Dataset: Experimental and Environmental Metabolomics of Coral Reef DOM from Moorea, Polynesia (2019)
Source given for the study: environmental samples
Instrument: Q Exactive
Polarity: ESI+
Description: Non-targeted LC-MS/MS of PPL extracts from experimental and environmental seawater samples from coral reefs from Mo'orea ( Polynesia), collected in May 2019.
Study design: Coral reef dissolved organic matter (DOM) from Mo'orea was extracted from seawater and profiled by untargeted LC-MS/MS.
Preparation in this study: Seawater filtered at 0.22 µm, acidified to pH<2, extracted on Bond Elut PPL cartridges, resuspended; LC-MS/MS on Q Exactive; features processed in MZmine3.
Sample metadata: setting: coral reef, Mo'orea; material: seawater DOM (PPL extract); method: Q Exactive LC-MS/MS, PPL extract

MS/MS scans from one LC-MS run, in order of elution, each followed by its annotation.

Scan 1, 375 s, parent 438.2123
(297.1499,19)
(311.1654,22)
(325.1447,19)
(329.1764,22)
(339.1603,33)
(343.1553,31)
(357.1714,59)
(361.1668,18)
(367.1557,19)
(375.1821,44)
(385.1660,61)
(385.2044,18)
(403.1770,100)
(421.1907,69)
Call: Likely formula C22H28O8 ([M+NH4]+, ion C22H32NO8+). (p = 0.96).
Peak assignments: m/z 403.1770 C22H27O7+; m/z 385.1660 C22H25O6+; m/z 367.1557 C22H23O5+; m/z 343.1553 C20H23O5+; m/z 339.1603 C21H23O4+; m/z 325.1447 C20H21O4+; m/z 311.1654 C20H23O3+

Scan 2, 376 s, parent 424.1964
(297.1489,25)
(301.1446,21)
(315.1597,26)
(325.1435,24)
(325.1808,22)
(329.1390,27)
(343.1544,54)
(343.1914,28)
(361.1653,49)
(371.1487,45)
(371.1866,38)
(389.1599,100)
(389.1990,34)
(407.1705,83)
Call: Likely formula C21H26O8 ([M+NH4]+, ion C21H30NO8+). (p = 0.95).
Peak assignments: m/z 407.1705 C21H27O8+; m/z 389.1599 C21H25O7+; m/z 371.1487 C21H23O6+; m/z 361.1653 C20H25O6+; m/z 343.1544 C20H23O5+; m/z 329.1390 C19H21O5+; m/z 325.1435 C20H21O4+; m/z 315.1597 C19H23O4+; m/z 301.1446 C18H21O4+; m/z 297.1489 C19H21O3+

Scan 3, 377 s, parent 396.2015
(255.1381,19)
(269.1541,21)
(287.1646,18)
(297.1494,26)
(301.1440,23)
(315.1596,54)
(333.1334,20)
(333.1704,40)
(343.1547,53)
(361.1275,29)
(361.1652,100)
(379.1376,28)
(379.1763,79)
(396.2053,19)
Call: Likely formula C20H26O7 ([M+NH4]+, ion C20H30NO7+). (p = 0.99).
Peak assignments: m/z 396.2053 precursor; m/z 379.1763 C20H27O7+; m/z 361.1652 C20H25O6+; m/z 343.1547 C20H23O5+; m/z 333.1704 C19H25O5+; m/z 333.1334 C18H21O6+; m/z 315.1596 C19H23O4+; m/z 301.1440 C18H21O4+; m/z 297.1494 C19H21O3+; m/z 287.1646 C18H23O3+; m/z 269.1541 C18H21O2+; m/z 255.1381 C17H19O2+

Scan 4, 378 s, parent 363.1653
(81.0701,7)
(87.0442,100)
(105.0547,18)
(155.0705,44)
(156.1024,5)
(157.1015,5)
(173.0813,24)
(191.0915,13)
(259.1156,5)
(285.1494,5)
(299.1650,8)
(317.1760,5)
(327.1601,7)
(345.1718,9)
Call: Likely formula C16H26O9 ([M+H]+, ion C16H27O9+). Likely class: Carboxylic acids and derivatives. (p = 0.97).
Peak assignments: m/z 191.0915 C8H15O5+; m/z 173.0813 C8H13O4+; m/z 157.1015 C12H13+; m/z 155.0705 C8H11O3+; m/z 105.0547 C4H9O3+; m/z 87.0442 C4H7O2+; m/z 81.0701 C6H9+
Candidates for C16H26O9 [M+H]+, with the chance of each: CC(O)CC(=O)OC(C)CC(=O)OC(C)CC(=O)OC(C)CC(=O)O: 50%; something else: 50%

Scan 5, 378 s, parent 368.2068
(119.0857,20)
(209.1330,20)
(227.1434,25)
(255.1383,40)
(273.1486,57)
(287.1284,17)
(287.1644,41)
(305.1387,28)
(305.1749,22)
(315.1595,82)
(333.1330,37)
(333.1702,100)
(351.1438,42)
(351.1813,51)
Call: Likely formula C19H26O6 ([M+NH4]+, ion C19H30NO6+). (p = 1.00).
Peak assignments: m/z 351.1813 C19H27O6+; m/z 333.1702 C19H25O5+; m/z 315.1595 C19H23O4+; m/z 305.1749 C18H25O4+; m/z 305.1387 C17H21O5+; m/z 287.1644 C18H23O3+; m/z 287.1284 C17H19O4+; m/z 273.1486 C17H21O3+; m/z 255.1383 C17H19O2+; m/z 227.1434 C16H19O+; m/z 209.1330 C16H17+; m/z 119.0857 C9H11+

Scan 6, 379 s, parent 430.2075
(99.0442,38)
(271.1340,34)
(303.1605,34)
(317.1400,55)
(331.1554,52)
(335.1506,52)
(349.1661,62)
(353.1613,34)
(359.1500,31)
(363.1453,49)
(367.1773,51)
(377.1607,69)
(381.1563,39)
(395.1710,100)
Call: Likely formula C20H28O9 ([M+NH4]+, ion C20H32NO9+). (p = 0.98).
Peak assignments: m/z 395.1710 C20H27O8+; m/z 377.1607 C20H25O7+; m/z 363.1453 C19H23O7+; m/z 359.1500 C20H23O6+; m/z 349.1661 C19H25O6+; m/z 331.1554 C19H23O5+; m/z 303.1605 C18H23O4+; m/z 271.1340 C17H19O3+; m/z 99.0442 C5H7O2+

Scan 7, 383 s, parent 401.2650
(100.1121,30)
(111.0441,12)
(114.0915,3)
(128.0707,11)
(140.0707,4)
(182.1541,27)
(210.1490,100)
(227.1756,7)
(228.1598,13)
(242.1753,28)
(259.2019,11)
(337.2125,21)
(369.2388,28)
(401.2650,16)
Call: Likely formula C20H36N2O6 ([M+H]+, ion C20H37N2O6+). Likely class: Fatty Acyls. (p = 1.00).
Peak assignments: m/z 401.2650 precursor; m/z 369.2388 C19H33N2O5+; m/z 337.2125 C18H29N2O4+; m/z 259.2019 C13H27N2O3+; m/z 242.1753 C13H24NO3+; m/z 228.1598 C12H22NO3+; m/z 227.1756 C12H23N2O2+; m/z 210.1490 C12H20NO2+; m/z 182.1541 C11H20NO+; m/z 140.0707 C7H10NO2+; m/z 128.0707 C6H10NO2+; m/z 111.0441 C6H7O2+; m/z 100.1121 C6H14N+
Candidates for C20H36N2O6 [M+H]+, with the chance of each: COC(=O)CCCCC(=O)NCCCCCCNC(=O)CCCCC(=O)OC: 24%; O=C(O)CCCCCC(=O)NCCCCCCNC(=O)CCCCCC(=O)O: 3%; something else: 73%

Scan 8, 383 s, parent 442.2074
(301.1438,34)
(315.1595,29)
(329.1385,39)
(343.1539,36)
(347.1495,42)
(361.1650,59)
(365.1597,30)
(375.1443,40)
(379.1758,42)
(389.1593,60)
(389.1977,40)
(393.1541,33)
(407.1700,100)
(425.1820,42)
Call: Likely formula C21H28O9 ([M+NH4]+, ion C21H32NO9+). (p = 0.99).
Peak assignments: m/z 425.1820 C21H29O9+; m/z 407.1700 C21H27O8+; m/z 393.1541 C20H25O8+; m/z 389.1593 C21H25O7+; m/z 379.1758 C20H27O7+; m/z 375.1443 C20H23O7+; m/z 365.1597 C19H25O7+; m/z 361.1650 C20H25O6+; m/z 347.1495 C19H23O6+; m/z 343.1539 C20H23O5+; m/z 329.1385 C19H21O5+; m/z 315.1595 C19H23O4+; m/z 301.1438 C18H21O4+

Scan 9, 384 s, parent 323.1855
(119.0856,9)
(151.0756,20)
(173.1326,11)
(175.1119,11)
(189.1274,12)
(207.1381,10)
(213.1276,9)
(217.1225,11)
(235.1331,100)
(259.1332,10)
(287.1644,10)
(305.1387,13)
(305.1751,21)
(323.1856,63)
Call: Composition C18H27O5+; not identified further. (p = 1.00).
Peak assignments: m/z 323.1856 precursor; m/z 305.1751 C18H25O4+; m/z 287.1644 C18H23O3+; m/z 259.1332 C16H19O3+; m/z 235.1331 C14H19O3+; m/z 217.1225 C14H17O2+; m/z 213.1276 C15H17O+; m/z 207.1381 C13H19O2+; m/z 189.1274 C13H17O+; m/z 175.1119 C12H15O+; m/z 173.1326 C13H17+; m/z 151.0756 C9H11O2+; m/z 119.0856 C9H11+

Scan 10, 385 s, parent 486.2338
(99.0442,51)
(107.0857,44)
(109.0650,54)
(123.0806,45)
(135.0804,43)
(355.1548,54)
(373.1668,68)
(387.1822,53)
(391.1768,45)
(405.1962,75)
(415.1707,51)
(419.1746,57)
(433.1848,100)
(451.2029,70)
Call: Likely formula C23H32O10 ([M+NH4]+, ion C23H36NO10+). (p = 0.94).
Peak assignments: m/z 433.1848 C23H29O8+; m/z 391.1768 C21H27O7+; m/z 355.1548 C21H23O5+; m/z 135.0804 C9H11O+; m/z 123.0806 C8H11O+; m/z 109.0650 C7H9O+; m/z 107.0857 C8H11+; m/z 99.0442 C5H7O2+

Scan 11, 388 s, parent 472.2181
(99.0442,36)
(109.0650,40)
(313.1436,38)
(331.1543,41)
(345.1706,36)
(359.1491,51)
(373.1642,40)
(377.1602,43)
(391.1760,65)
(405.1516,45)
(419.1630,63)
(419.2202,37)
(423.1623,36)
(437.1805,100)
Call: Likely formula C22H30O10 ([M+NH4]+, ion C22H34NO10+). (p = 0.94).
Peak assignments: m/z 437.1805 C22H29O9+; m/z 391.1760 C21H27O7+; m/z 377.1602 C20H25O7+; m/z 373.1642 C21H25O6+; m/z 359.1491 C20H23O6+; m/z 345.1706 C20H25O5+; m/z 331.1543 C19H23O5+; m/z 313.1436 C19H21O4+; m/z 109.0650 C7H9O+; m/z 99.0442 C5H7O2+

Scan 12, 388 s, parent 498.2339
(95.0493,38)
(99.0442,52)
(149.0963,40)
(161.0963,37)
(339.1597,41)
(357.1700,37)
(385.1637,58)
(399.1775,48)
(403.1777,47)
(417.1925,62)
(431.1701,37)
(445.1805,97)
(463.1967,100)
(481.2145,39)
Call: Likely formula C24H32O10 ([M+NH4]+, ion C24H36NO10+). (p = 0.95).
Peak assignments: m/z 463.1967 C24H31O9+; m/z 431.1701 C23H27O8+; m/z 417.1925 C23H29O7+; m/z 385.1637 C22H25O6+; m/z 357.1700 C21H25O5+; m/z 339.1597 C21H23O4+; m/z 161.0963 C11H13O+; m/z 149.0963 C10H13O+; m/z 99.0442 C5H7O2+; m/z 95.0493 C6H7O+

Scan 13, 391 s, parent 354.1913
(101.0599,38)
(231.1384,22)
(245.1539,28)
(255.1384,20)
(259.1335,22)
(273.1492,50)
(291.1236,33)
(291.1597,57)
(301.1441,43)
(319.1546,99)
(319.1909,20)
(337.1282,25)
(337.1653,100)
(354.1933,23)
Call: Composition C18H28NO6+; not identified further. (p = 1.00).
Peak assignments: m/z 354.1933 precursor; m/z 337.1653 C18H25O6+; m/z 319.1546 C18H23O5+; m/z 301.1441 C18H21O4+; m/z 291.1597 C17H23O4+; m/z 291.1236 C16H19O5+; m/z 273.1492 C17H21O3+; m/z 259.1335 C16H19O3+; m/z 255.1384 C17H19O2+; m/z 245.1539 C16H21O2+; m/z 231.1384 C15H19O2+; m/z 101.0599 C5H9O2+

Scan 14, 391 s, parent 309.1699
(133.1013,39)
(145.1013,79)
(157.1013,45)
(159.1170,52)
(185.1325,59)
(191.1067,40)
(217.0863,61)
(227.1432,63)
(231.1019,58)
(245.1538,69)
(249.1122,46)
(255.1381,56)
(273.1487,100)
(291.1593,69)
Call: Composition C17H25O5+; not identified further. (p = 1.00).
Peak assignments: m/z 291.1593 C17H23O4+; m/z 273.1487 C17H21O3+; m/z 255.1381 C17H19O2+; m/z 249.1122 C14H17O4+; m/z 245.1538 C16H21O2+; m/z 231.1019 C14H15O3+; m/z 227.1432 C16H19O+; m/z 191.1067 C12H15O2+; m/z 185.1325 C14H17+; m/z 159.1170 C12H15+; m/z 157.1013 C12H13+; m/z 145.1013 C11H13+; m/z 133.1013 C10H13+

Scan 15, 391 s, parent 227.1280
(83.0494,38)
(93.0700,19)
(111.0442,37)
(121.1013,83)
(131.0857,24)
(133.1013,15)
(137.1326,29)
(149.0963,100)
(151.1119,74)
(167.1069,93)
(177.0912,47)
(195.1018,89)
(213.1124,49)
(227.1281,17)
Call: Likely formula C12H18O4 ([M+H]+, ion C12H19O4+). (p = 0.99).
Peak assignments: m/z 227.1281 precursor; m/z 213.1124 C11H17O4+; m/z 195.1018 C11H15O3+; m/z 177.0912 C11H13O2+; m/z 167.1069 C10H15O2+; m/z 151.1119 C10H15O+; m/z 149.0963 C10H13O+; m/z 137.1326 C10H17+; m/z 133.1013 C10H13+; m/z 131.0857 C10H11+; m/z 121.1013 C9H13+; m/z 111.0442 C6H7O2+; m/z 93.0700 C7H9+; m/z 83.0494 C5H7O+

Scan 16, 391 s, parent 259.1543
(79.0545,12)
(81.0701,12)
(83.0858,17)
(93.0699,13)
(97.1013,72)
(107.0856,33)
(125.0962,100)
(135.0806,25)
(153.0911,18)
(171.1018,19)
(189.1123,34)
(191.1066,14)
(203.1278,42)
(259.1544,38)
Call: Composition C13H23O5+; not identified further. (p = 1.00).
Peak assignments: m/z 259.1544 precursor; m/z 203.1278 C10H19O4+; m/z 191.1066 C12H15O2+; m/z 189.1123 C9H17O4+; m/z 171.1018 C9H15O3+; m/z 153.0911 C9H13O2+; m/z 135.0806 C9H11O+; m/z 125.0962 C8H13O+; m/z 107.0856 C8H11+; m/z 97.1013 C7H13+; m/z 93.0699 C7H9+; m/z 83.0858 C6H11+; m/z 81.0701 C6H9+; m/z 79.0545 C6H7+

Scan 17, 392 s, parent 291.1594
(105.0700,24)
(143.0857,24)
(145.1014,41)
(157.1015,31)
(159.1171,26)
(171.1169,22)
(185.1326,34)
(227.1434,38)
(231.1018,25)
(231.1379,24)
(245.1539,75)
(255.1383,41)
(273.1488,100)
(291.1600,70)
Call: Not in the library, but it fragments like parthenolide (C=C1C(=O)OC2C1CCC(C)=CCCC1(C)OC21) offset by +42.0106 = +C2H2O. Ion C17H23O4+, neutral C17H22O4. Treat the relationship as a lead only. Co-elutes with 13, which gives this ion as a fragment: possibly formed in the source.
Peak assignments: m/z 291.1600 precursor; m/z 273.1488 C17H21O3+; m/z 255.1383 C17H19O2+; m/z 245.1539 C16H21O2+; m/z 231.1379 C15H19O2+; m/z 231.1018 C14H15O3+; m/z 227.1434 C16H19O+; m/z 185.1326 C14H17+; m/z 171.1169 C13H15+; m/z 159.1171 C12H15+; m/z 157.1015 C12H13+; m/z 145.1014 C11H13+; m/z 143.0857 C11H11+; m/z 105.0700 C8H9+

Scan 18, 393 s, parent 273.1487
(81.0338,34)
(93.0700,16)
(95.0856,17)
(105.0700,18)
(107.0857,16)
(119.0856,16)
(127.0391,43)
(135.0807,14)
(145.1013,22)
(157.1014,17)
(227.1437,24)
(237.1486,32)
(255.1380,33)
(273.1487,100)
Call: Composition C17H21O3+; not identified further. (p = 1.00).
Peak assignments: m/z 273.1487 precursor; m/z 255.1380 C17H19O2+; m/z 227.1437 C16H19O+; m/z 157.1014 C12H13+; m/z 145.1013 C11H13+; m/z 135.0807 C9H11O+; m/z 127.0391 C6H7O3+; m/z 119.0856 C9H11+; m/z 107.0857 C8H11+; m/z 105.0700 C8H9+; m/z 95.0856 C7H11+; m/z 93.0700 C7H9+; m/z 81.0338 C5H5O+

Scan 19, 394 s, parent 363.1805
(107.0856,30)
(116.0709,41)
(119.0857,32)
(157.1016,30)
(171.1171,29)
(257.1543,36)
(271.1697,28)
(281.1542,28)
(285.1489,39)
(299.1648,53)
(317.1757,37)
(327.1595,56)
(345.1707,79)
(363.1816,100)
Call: Likely formula C20H26O6 ([M+H]+, ion C20H27O6+). (p = 0.94).
Peak assignments: m/z 363.1816 precursor; m/z 345.1707 C20H25O5+; m/z 327.1595 C20H23O4+; m/z 317.1757 C19H25O4+; m/z 299.1648 C19H23O3+; m/z 285.1489 C18H21O3+; m/z 281.1542 C19H21O2+; m/z 271.1697 C18H23O2+; m/z 257.1543 C17H21O2+; m/z 171.1171 C13H15+; m/z 157.1016 C12H13+; m/z 119.0857 C9H11+; m/z 107.0856 C8H11+

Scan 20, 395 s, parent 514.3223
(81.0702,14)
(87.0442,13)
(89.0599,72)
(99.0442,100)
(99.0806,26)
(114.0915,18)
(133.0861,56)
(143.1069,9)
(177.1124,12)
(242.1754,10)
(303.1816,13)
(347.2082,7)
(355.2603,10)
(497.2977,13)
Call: Likely formula C23H44O11 ([M+NH4]+, ion C23H48NO11+). (p = 0.94).
Peak assignments: m/z 497.2977 C23H45O11+; m/z 242.1754 C13H24NO3+; m/z 177.1124 C8H17O4+; m/z 143.1069 C8H15O2+; m/z 133.0861 C6H13O3+; m/z 99.0806 C6H11O+; m/z 99.0442 C5H7O2+; m/z 89.0599 C4H9O2+; m/z 87.0442 C4H7O2+; m/z 81.0702 C6H9+

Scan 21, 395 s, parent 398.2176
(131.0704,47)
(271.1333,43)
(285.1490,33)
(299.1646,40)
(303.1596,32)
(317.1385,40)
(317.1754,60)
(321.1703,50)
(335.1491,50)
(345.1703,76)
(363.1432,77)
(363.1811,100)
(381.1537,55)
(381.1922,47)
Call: Likely formula C20H28O7 ([M+NH4]+, ion C20H32NO7+). (p = 0.98).
Peak assignments: m/z 381.1922 C20H29O7+; m/z 363.1811 C20H27O6+; m/z 345.1703 C20H25O5+; m/z 335.1491 C18H23O6+; m/z 321.1703 C18H25O5+; m/z 317.1754 C19H25O4+; m/z 317.1385 C18H21O5+; m/z 303.1596 C18H23O4+; m/z 299.1646 C19H23O3+; m/z 285.1490 C18H21O3+; m/z 271.1333 C17H19O3+; m/z 131.0704 C6H11O3+

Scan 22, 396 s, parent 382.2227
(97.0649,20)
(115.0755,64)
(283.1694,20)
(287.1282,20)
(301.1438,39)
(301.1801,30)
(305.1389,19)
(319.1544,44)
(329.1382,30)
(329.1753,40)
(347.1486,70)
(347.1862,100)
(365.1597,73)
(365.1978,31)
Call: Likely formula C20H28O6 ([M+NH4]+, ion C20H32NO6+). (p = 0.99).
Peak assignments: m/z 347.1862 C20H27O5+; m/z 329.1753 C20H25O4+; m/z 319.1544 C18H23O5+; m/z 305.1389 C17H21O5+; m/z 301.1801 C19H25O3+; m/z 301.1438 C18H21O4+; m/z 287.1282 C17H19O4+; m/z 283.1694 C19H23O2+; m/z 115.0755 C6H11O2+; m/z 97.0649 C6H9O+

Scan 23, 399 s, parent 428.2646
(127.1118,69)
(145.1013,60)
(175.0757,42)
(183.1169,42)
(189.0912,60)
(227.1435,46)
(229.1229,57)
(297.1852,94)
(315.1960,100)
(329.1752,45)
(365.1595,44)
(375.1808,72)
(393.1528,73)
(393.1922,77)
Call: Likely formula C22H34O7 ([M+NH4]+, ion C22H38NO7+). (p = 0.96).
Peak assignments: m/z 329.1752 C20H25O4+; m/z 315.1960 C20H27O3+; m/z 297.1852 C20H25O2+; m/z 229.1229 C15H17O2+; m/z 227.1435 C16H19O+; m/z 189.0912 C12H13O2+; m/z 183.1169 C14H15+; m/z 175.0757 C11H11O2+; m/z 145.1013 C11H13+; m/z 127.1118 C8H15O+

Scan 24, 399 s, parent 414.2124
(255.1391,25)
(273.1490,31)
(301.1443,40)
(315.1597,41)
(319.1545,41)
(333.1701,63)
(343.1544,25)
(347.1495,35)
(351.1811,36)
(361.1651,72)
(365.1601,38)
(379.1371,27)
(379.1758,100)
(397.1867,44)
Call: Likely formula C20H28O8 ([M+NH4]+, ion C20H32NO8+). (p = 0.93).
Peak assignments: m/z 397.1867 C20H29O8+; m/z 379.1758 C20H27O7+; m/z 365.1601 C19H25O7+; m/z 361.1651 C20H25O6+; m/z 351.1811 C19H27O6+; m/z 347.1495 C19H23O6+; m/z 343.1544 C20H23O5+; m/z 333.1701 C19H25O5+; m/z 319.1545 C18H23O5+; m/z 315.1597 C19H23O4+; m/z 301.1443 C18H21O4+; m/z 273.1490 C17H21O3+; m/z 255.1391 C17H19O2+

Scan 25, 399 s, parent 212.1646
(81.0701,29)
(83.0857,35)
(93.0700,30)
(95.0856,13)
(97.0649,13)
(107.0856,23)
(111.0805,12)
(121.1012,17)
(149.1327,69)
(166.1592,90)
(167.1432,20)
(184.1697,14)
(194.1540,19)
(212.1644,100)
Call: Composition C12H22NO2+; not identified further. (p = 1.00).
Peak assignments: m/z 212.1644 precursor; m/z 194.1540 C12H20NO+; m/z 184.1697 C11H22NO+; m/z 167.1432 C11H19O+; m/z 166.1592 C11H20N+; m/z 149.1327 C11H17+; m/z 121.1012 C9H13+; m/z 111.0805 C7H11O+; m/z 107.0856 C8H11+; m/z 97.0649 C6H9O+; m/z 95.0856 C7H11+; m/z 93.0700 C7H9+; m/z 83.0857 C6H11+; m/z 81.0701 C6H9+

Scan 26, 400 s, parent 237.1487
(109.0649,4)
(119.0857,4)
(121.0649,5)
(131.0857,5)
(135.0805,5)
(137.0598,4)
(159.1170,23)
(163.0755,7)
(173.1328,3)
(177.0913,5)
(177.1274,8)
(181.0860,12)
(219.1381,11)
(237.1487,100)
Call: Likely formula C14H20O3 ([M+H]+, ion C14H21O3+). (p = 0.90).
Peak assignments: m/z 237.1487 precursor; m/z 219.1381 C14H19O2+; m/z 181.0860 C10H13O3+; m/z 177.1274 C12H17O+; m/z 177.0913 C11H13O2+; m/z 173.1328 C13H17+; m/z 163.0755 C10H11O2+; m/z 159.1170 C12H15+; m/z 137.0598 C8H9O2+; m/z 135.0805 C9H11O+; m/z 131.0857 C10H11+; m/z 121.0649 C8H9O+; m/z 119.0857 C9H11+; m/z 109.0649 C7H9O+

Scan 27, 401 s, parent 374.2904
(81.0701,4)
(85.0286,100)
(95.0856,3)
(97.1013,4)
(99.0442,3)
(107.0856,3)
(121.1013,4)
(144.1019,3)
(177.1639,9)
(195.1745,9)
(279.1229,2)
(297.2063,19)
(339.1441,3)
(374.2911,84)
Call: Lipid: CAR 13:0;O (C20H39NO5, [M+H]+).
Peak assignments: m/z 374.2911 precursor; m/z 297.2063 C17H29O4+; m/z 195.1745 C13H23O+; m/z 177.1639 C13H21+; m/z 97.1013 C7H13+; m/z 85.0286 C4H5O2+

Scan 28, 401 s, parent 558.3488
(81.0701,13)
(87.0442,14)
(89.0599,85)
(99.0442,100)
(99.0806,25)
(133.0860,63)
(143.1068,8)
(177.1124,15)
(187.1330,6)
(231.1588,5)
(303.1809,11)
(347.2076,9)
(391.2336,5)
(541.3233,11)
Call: Likely formula C25H48O12 ([M+NH4]+, ion C25H52NO12+). (p = 0.99).
Peak assignments: m/z 541.3233 C25H49O12+; m/z 303.1809 C15H27O6+; m/z 231.1588 C12H23O4+; m/z 187.1330 C10H19O3+; m/z 177.1124 C8H17O4+; m/z 143.1068 C8H15O2+; m/z 133.0860 C6H13O3+; m/z 99.0806 C6H11O+; m/z 99.0442 C5H7O2+; m/z 89.0599 C4H9O2+; m/z 87.0442 C4H7O2+; m/z 81.0701 C6H9+

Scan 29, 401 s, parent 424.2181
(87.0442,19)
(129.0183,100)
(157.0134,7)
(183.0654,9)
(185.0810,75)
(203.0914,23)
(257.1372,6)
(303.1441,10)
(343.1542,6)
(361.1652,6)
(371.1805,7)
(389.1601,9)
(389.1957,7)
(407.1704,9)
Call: Likely formula C18H30O10 ([M+NH4]+, ion C18H34NO10+). Likely class: Carboxylic acids and derivatives. (p = 0.99).
Peak assignments: m/z 303.1441 C14H23O7+; m/z 203.0914 C9H15O5+; m/z 185.0810 C9H13O4+; m/z 183.0654 C9H11O4+; m/z 157.0134 C6H5O5+; m/z 129.0183 C5H5O4+; m/z 87.0442 C4H7O2+

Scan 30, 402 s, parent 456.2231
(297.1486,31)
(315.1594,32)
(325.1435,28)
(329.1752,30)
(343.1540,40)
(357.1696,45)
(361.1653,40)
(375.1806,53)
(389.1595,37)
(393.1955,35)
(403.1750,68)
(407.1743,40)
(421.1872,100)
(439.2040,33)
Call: Likely formula C22H30O9 ([M+NH4]+, ion C22H34NO9+). (p = 0.98).
Peak assignments: m/z 421.1872 C22H29O8+; m/z 403.1750 C22H27O7+; m/z 389.1595 C21H25O7+; m/z 375.1806 C21H27O6+; m/z 361.1653 C20H25O6+; m/z 357.1696 C21H25O5+; m/z 343.1540 C20H23O5+; m/z 329.1752 C20H25O4+; m/z 325.1435 C20H21O4+; m/z 315.1594 C19H23O4+; m/z 297.1486 C19H21O3+

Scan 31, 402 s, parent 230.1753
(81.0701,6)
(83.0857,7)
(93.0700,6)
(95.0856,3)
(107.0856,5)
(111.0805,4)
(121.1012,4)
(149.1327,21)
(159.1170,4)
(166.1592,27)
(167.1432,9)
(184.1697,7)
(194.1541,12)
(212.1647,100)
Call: Likely formula C12H23NO3 ([M+H]+, ion C12H24NO3+). Likely class: Fatty Acyls. (p = 0.98).
Peak assignments: m/z 212.1647 C12H22NO2+; m/z 194.1541 C12H20NO+; m/z 184.1697 C11H22NO+; m/z 167.1432 C11H19O+; m/z 166.1592 C11H20N+; m/z 149.1327 C11H17+; m/z 107.0856 C8H11+; m/z 93.0700 C7H9+; m/z 83.0857 C6H11+; m/z 81.0701 C6H9+
Candidates for C12H23NO3 [M+H]+, with the chance of each: 12-amino-12-oxododecanoic acid, NC(=O)CCCCCCCCCCC(=O)O (in silico): 21%; something else: 79%

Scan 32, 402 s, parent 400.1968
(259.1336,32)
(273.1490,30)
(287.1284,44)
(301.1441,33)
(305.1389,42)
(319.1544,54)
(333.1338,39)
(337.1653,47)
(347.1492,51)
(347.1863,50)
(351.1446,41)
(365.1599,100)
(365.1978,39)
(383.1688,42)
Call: Likely formula C19H26O8 ([M+NH4]+, ion C19H30NO8+). (p = 0.96).
Peak assignments: m/z 365.1599 C19H25O7+; m/z 351.1446 C18H23O7+; m/z 347.1492 C19H23O6+; m/z 337.1653 C18H25O6+; m/z 333.1338 C18H21O6+; m/z 319.1544 C18H23O5+; m/z 305.1389 C17H21O5+; m/z 301.1441 C18H21O4+; m/z 287.1284 C17H19O4+; m/z 273.1490 C17H21O3+; m/z 259.1336 C16H19O3+

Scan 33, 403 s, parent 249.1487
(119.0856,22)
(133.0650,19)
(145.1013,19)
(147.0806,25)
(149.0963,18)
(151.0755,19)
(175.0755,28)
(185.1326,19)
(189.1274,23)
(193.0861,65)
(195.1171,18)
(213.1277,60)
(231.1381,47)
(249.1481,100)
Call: Likely formula C15H20O3 ([M+H]+, ion C15H21O3+). (p = 0.88).
Peak assignments: m/z 249.1481 precursor; m/z 231.1381 C15H19O2+; m/z 213.1277 C15H17O+; m/z 195.1171 C15H15+; m/z 193.0861 C11H13O3+; m/z 189.1274 C13H17O+; m/z 185.1326 C14H17+; m/z 175.0755 C11H11O2+; m/z 151.0755 C9H11O2+; m/z 149.0963 C10H13O+; m/z 147.0806 C10H11O+; m/z 145.1013 C11H13+; m/z 133.0650 C9H9O+; m/z 119.0856 C9H11+
